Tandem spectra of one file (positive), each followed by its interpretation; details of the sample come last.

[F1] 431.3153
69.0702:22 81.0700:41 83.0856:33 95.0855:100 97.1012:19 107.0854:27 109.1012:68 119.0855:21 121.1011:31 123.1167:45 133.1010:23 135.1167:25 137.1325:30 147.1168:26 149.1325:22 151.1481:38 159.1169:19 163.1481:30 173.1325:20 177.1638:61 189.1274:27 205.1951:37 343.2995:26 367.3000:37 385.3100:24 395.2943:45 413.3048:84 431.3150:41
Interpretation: Ion C27H43O4+, likely [M+H]+ of C27H42O4; structure open. (p = 0.77). Elutes at 310 s.
Peaks: 431.3150 C27H43O4+ precursor; 413.3048 C27H41O3+ loss of H2O; 395.2943 C27H39O2+ loss of 2 H2O; 385.3100 C26H41O2+ loss of CH2O2; 367.3000 C26H39O+ loss of CH2O2 + H2O; 343.2995 C24H39O+ loss of C3H4O3; 205.1951 C15H25+; 189.1274 C13H17O+; 177.1638 C13H21+; 173.1325 C13H17+; 163.1481 C12H19+; 159.1169 C12H15+; 151.1481 C11H19+; 149.1325 C11H17+; 147.1168 C11H15+; 137.1325 C10H17+; 135.1167 C10H15+; 133.1010 C10H13+; 123.1167 C9H15+; 121.1011 C9H13+; 119.0855 C9H11+; 109.1012 C8H13+; 107.0854 C8H11+; 97.1012 C7H13+; 95.0855 C7H11+; 83.0856 C6H11+; 81.0700 C6H9+; 69.0702 C5H9+

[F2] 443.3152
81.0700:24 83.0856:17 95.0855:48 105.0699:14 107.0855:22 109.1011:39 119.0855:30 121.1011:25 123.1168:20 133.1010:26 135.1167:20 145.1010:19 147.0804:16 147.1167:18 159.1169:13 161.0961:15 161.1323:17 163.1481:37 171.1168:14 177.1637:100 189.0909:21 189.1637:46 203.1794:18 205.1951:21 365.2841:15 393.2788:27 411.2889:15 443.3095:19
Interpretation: Ion formula C28H43O4+; adduct and structure open. (p = 0.99). Elutes at 323 s.
Peaks: 411.2889 C27H39O3+ loss of CH4O; 393.2788 C27H37O2+ loss of CH6O2; 365.2841 C26H37O+ loss of C2H6O3; 205.1951 C15H25+; 203.1794 C15H23+; 189.1637 C14H21+; 189.0909 C12H13O2+; 177.1637 C13H21+; 171.1168 C13H15+; 163.1481 C12H19+; 161.1323 C12H17+; 161.0961 C11H13O+; 159.1169 C12H15+; 147.1167 C11H15+; 147.0804 C10H11O+; 145.1010 C11H13+; 135.1167 C10H15+; 133.1010 C10H13+; 123.1168 C9H15+; 121.1011 C9H13+; 119.0855 C9H11+; 109.1011 C8H13+; 107.0855 C8H11+; 105.0699 C8H9+; 95.0855 C7H11+; 83.0856 C6H11+; 81.0700 C6H9+

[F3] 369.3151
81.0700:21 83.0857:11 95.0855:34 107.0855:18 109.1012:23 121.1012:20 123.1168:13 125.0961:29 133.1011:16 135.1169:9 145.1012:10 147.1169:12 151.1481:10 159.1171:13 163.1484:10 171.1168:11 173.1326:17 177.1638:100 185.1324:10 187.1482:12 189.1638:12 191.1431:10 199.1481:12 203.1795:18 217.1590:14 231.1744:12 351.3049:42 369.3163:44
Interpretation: Ion formula C26H41O+; adduct and structure open. (p = 0.99). Elutes at 314 s.
Peaks: 369.3163 C26H41O+ precursor; 351.3049 C26H39+ loss of H2O; 231.1744 C16H23O+ loss of C10H18; 217.1590 C15H21O+ loss of C11H20; 203.1795 C15H23+ loss of C11H18O; 199.1481 C15H19+ loss of C11H22O; 191.1431 C13H19O+ loss of C13H22; 189.1638 C14H21+ loss of C12H20O; 187.1482 C14H19+ loss of C12H22O; 185.1324 C14H17+ loss of C12H24O; 177.1638 C13H21+ loss of C13H20O; 173.1326 C13H17+ loss of C13H24O; 171.1168 C13H15+ loss of C13H26O; 163.1484 C12H19+; 159.1171 C12H15+; 151.1481 C11H19+; 147.1169 C11H15+; 145.1012 C11H13+; 135.1169 C10H15+; 133.1011 C10H13+; 125.0961 C8H13O+; 123.1168 C9H15+; 121.1012 C9H13+; 109.1012 C8H13+; 107.0855 C8H11+; 95.0855 C7H11+; 83.0857 C6H11+; 81.0700 C6H9+

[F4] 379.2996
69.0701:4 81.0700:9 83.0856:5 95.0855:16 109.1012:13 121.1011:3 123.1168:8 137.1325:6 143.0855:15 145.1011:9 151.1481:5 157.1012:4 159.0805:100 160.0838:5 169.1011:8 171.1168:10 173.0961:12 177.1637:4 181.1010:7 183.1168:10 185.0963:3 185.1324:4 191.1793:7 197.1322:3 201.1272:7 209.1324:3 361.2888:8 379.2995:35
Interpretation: Ion formula probably C27H39O+. (p = 0.79). Elutes at 318 s.
Peaks: 379.2995 C27H39O+ precursor; 361.2888 C27H37+ loss of H2O; 201.1272 C14H17O+ loss of C13H22; 191.1793 C14H23+ loss of C13H16O; 185.1324 C14H17+ loss of C13H22O; 183.1168 C14H15+ loss of C13H24O; 181.1010 C14H13+ loss of C13H26O; 177.1637 C13H21+; 173.0961 C12H13O+; 171.1168 C13H15+; 169.1011 C13H13+; 159.0805 C11H11O+; 151.1481 C11H19+; 145.1011 C11H13+; 143.0855 C11H11+; 137.1325 C10H17+; 123.1168 C9H15+; 109.1012 C8H13+; 95.0855 C7H11+; 83.0856 C6H11+; 81.0700 C6H9+

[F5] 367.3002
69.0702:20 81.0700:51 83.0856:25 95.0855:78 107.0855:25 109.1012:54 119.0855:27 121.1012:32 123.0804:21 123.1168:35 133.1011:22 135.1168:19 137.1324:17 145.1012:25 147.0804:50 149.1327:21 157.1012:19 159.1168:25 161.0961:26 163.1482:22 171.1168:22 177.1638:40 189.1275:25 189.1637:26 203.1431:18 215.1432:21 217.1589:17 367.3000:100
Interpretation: Ion formula C26H39O+; adduct and structure open. (p = 0.92). Elutes at 319 s.
Peaks: 367.3000 C26H39O+ precursor; 217.1589 C15H21O+ loss of C11H18; 215.1432 C15H19O+ loss of C11H20; 203.1431 C14H19O+ loss of C12H20; 189.1637 C14H21+ loss of C12H18O; 189.1275 C13H17O+ loss of C13H22; 177.1638 C13H21+ loss of C13H18O; 171.1168 C13H15+ loss of C13H24O; 163.1482 C12H19+; 161.0961 C11H13O+; 159.1168 C12H15+; 157.1012 C12H13+; 149.1327 C11H17+; 147.0804 C10H11O+; 145.1012 C11H13+; 137.1324 C10H17+; 135.1168 C10H15+; 133.1011 C10H13+; 123.1168 C9H15+; 123.0804 C8H11O+; 121.1012 C9H13+; 119.0855 C9H11+; 109.1012 C8H13+; 107.0855 C8H11+; 95.0855 C7H11+; 83.0856 C6H11+; 81.0700 C6H9+; 69.0702 C5H9+

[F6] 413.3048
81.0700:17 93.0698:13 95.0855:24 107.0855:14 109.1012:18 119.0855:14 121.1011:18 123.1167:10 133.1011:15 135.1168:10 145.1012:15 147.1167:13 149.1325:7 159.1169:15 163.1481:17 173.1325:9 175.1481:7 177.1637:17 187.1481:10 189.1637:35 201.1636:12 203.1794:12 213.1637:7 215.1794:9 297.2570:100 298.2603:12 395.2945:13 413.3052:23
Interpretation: Ion formula C27H41O3+; adduct and structure open. (p = 1.00). Elutes at 315 s.
Peaks: 413.3052 C27H41O3+ precursor; 395.2945 C27H39O2+ loss of H2O; 297.2570 C22H33+ loss of C5H8O3; 215.1794 C16H23+ loss of C11H18O3; 213.1637 C16H21+; 203.1794 C15H23+; 201.1636 C15H21+; 189.1637 C14H21+; 187.1481 C14H19+; 177.1637 C13H21+; 175.1481 C13H19+; 173.1325 C13H17+; 163.1481 C12H19+; 159.1169 C12H15+; 149.1325 C11H17+; 147.1167 C11H15+; 145.1012 C11H13+; 135.1168 C10H15+; 133.1011 C10H13+; 123.1167 C9H15+; 121.1011 C9H13+; 119.0855 C9H11+; 109.1012 C8H13+; 107.0855 C8H11+; 95.0855 C7H11+; 93.0698 C7H9+; 81.0700 C6H9+

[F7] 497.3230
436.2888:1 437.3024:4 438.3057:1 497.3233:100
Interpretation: Ion formula C29H46NaO5+; adduct and structure open. (p = 0.96). Elutes at 303 s.
Structure candidates for C29H46O5 [M+Na]+, most likely first: CCC1(C)CCCC2(C)C1CCC1(C)C2CC(OC(C)=O)C2(C)C(C=O)C(C(C)=O)C(O)CC12: 0.26; CCC1(C)CCCC2(C)C1CCC1(C)C2CC(OC(C)=O)C23CC(O)C2C(C(C)=O)C(O)CC13: 0.04; not listed: 0.70
Peaks: 497.3233 C29H46NaO5+ precursor; 437.3024 C27H42NaO3+ loss of C2H4O2

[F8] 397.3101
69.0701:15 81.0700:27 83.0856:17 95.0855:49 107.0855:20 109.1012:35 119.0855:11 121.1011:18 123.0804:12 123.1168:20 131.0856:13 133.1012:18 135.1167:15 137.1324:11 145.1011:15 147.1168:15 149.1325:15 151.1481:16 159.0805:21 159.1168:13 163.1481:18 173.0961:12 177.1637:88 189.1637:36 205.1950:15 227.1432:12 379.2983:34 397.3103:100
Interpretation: Ion formula C27H41O2+; adduct and structure open. (p = 1.00). Elutes at 317 s.
Peaks: 397.3103 C27H41O2+ precursor; 379.2983 C27H39O+ loss of H2O; 227.1432 C16H19O+ loss of C11H22O; 205.1950 C15H25+ loss of C12H16O2; 189.1637 C14H21+; 177.1637 C13H21+; 173.0961 C12H13O+; 163.1481 C12H19+; 159.1168 C12H15+; 159.0805 C11H11O+; 151.1481 C11H19+; 149.1325 C11H17+; 147.1168 C11H15+; 145.1011 C11H13+; 137.1324 C10H17+; 135.1167 C10H15+; 133.1012 C10H13+; 131.0856 C10H11+; 123.1168 C9H15+; 123.0804 C8H11O+; 121.1011 C9H13+; 119.0855 C9H11+; 109.1012 C8H13+; 107.0855 C8H11+; 95.0855 C7H11+; 83.0856 C6H11+; 81.0700 C6H9+; 69.0701 C5H9+

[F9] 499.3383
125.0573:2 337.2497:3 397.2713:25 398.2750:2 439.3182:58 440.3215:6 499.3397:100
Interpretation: Ion C29H48NaO5+, likely [M+Na]+ of C29H48O5; structure open. (p = 0.99). Elutes at 301 s.
Peaks: 499.3397 C29H48NaO5+ precursor; 439.3182 C27H44NaO3+ loss of C2H4O2; 397.2713 C24H38NaO3+ loss of C5H10O2; 337.2497 C22H34NaO+ loss of C7H14O4

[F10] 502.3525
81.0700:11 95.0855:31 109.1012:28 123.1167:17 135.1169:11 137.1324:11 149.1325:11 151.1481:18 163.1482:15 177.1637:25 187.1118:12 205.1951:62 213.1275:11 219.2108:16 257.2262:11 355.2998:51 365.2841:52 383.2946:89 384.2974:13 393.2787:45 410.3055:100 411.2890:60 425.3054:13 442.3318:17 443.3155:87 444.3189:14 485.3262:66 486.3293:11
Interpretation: Ion formula C30H48NO5+; adduct and structure open. (p = 0.99). Elutes at 315 s.
Peaks: 485.3262 C30H45O5+ loss of NH3; 443.3155 C28H43O4+ loss of C2H5NO; 442.3318 C28H44NO3+ loss of C2H4O2; 425.3054 C28H41O3+ loss of C2H7NO2; 411.2890 C27H39O3+ loss of C3H9NO2; 410.3055 C27H40NO2+ loss of C3H8O3; 393.2787 C27H37O2+ loss of C3H11NO3; 383.2946 C26H39O2+ loss of C4H9NO3; 365.2841 C26H37O+ loss of C4H11NO4; 355.2998 C25H39O+ loss of C5H9NO4; 257.2262 C19H29+; 219.2108 C16H27+; 213.1275 C15H17O+; 205.1951 C15H25+; 187.1118 C13H15O+; 177.1637 C13H21+; 163.1482 C12H19+; 151.1481 C11H19+; 149.1325 C11H17+; 137.1324 C10H17+; 135.1169 C10H15+; 123.1167 C9H15+; 109.1012 C8H13+; 95.0855 C7H11+; 81.0700 C6H9+

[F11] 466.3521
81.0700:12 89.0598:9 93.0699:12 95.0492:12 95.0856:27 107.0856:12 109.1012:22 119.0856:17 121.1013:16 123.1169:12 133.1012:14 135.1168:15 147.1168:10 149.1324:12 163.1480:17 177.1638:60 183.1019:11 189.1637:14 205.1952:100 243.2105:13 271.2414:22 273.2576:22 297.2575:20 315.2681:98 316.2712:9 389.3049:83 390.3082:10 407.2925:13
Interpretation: Ion formula C27H48NO5+; adduct and structure open. (p = 1.00). Elutes at 323 s.
Peaks: 389.3049 C25H41O3+ loss of C2H7NO2; 315.2681 C22H35O+ loss of C5H13NO4; 273.2576 C20H33+ loss of C7H15NO5; 271.2414 C20H31+ loss of C7H17NO5; 243.2105 C18H27+; 205.1952 C15H25+; 189.1637 C14H21+; 183.1019 C10H15O3+; 177.1638 C13H21+; 163.1480 C12H19+; 149.1324 C11H17+; 147.1168 C11H15+; 135.1168 C10H15+; 133.1012 C10H13+; 123.1169 C9H15+; 121.1013 C9H13+; 119.0856 C9H11+; 109.1012 C8H13+; 107.0856 C8H11+; 95.0856 C7H11+; 95.0492 C6H7O+; 93.0699 C7H9+; 81.0700 C6H9+

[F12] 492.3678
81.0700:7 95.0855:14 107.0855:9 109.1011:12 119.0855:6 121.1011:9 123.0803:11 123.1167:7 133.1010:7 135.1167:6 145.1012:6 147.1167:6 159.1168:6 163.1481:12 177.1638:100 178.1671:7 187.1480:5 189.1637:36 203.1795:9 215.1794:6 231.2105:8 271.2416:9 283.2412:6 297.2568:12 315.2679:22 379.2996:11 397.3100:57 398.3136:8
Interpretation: Ion C29H50NO5+, likely [M+NH4]+ of C29H46O5; structure open. (p = 0.97). Elutes at 320 s.
Peaks: 397.3100 C27H41O2+ loss of C2H9NO3; 379.2996 C27H39O+ loss of C2H11NO4; 315.2679 C22H35O+ loss of C7H15NO4; 297.2568 C22H33+ loss of C7H17NO5; 283.2412 C21H31+; 271.2416 C20H31+; 231.2105 C17H27+; 215.1794 C16H23+; 203.1795 C15H23+; 189.1637 C14H21+; 187.1480 C14H19+; 177.1638 C13H21+; 163.1481 C12H19+; 159.1168 C12H15+; 147.1167 C11H15+; 145.1012 C11H13+; 135.1167 C10H15+; 133.1010 C10H13+; 123.1167 C9H15+; 123.0803 C8H11O+; 121.1011 C9H13+; 119.0855 C9H11+; 109.1011 C8H13+; 107.0855 C8H11+; 95.0855 C7H11+; 81.0700 C6H9+

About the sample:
Source given for the study: environmental samples
Acquired on: Q Exactive
Preparation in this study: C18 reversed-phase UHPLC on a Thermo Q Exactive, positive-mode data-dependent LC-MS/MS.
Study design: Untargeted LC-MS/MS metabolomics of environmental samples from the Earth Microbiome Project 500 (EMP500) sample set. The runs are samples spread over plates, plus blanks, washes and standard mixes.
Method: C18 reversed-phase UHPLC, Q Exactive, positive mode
Data set: EMP 500 Metabolomics
MassIVE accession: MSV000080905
